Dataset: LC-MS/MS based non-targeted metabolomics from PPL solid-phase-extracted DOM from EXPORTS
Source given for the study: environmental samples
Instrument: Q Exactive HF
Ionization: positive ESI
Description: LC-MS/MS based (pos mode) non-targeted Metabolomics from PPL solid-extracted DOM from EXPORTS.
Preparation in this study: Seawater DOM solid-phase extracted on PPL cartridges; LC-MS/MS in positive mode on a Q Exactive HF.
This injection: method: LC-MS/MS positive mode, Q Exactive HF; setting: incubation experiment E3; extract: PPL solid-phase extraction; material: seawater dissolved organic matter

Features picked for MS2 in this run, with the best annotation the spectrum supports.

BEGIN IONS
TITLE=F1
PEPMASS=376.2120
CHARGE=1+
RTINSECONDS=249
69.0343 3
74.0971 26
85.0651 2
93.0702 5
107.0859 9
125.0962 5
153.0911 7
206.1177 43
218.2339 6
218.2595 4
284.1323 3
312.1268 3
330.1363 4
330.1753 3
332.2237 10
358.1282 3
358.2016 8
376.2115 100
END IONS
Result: The ion is C21H30NO5+.

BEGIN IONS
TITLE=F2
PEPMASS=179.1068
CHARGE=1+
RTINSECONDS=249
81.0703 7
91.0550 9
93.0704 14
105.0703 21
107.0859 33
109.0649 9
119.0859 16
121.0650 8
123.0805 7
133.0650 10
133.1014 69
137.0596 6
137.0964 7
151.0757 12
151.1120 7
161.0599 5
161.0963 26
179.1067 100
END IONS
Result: The ion is C11H15O2+.

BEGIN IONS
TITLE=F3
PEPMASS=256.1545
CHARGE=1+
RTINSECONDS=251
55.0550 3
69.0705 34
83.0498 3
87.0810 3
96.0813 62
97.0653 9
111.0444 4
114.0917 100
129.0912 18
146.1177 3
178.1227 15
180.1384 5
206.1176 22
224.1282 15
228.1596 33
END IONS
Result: The ion is C13H22NO4+. Likely class: Fatty Acyls.

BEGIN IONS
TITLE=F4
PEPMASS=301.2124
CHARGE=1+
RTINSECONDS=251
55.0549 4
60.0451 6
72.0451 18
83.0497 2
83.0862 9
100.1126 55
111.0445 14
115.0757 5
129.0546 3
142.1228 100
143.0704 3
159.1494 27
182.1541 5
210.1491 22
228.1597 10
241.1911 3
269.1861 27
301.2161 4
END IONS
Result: Likely formula C15H28N2O4 ([M+H]+, ion C15H29N2O4+). Likely class: Fatty Acyls.
Ranked candidates for C15H28N2O4 [M+H]+: 6% CC(=O)NCCCCCCNC(=O)CCCCCC(=O)O (in silico); 6% COC(=O)CCCCC(=O)NCCCCCCNC(C)=O (in silico); 88% none of these

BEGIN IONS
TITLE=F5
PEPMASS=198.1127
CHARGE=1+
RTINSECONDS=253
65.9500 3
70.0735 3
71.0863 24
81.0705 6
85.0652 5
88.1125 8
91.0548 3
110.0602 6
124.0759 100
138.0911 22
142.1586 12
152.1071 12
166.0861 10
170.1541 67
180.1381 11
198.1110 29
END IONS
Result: The ion is C10H16NO3+.
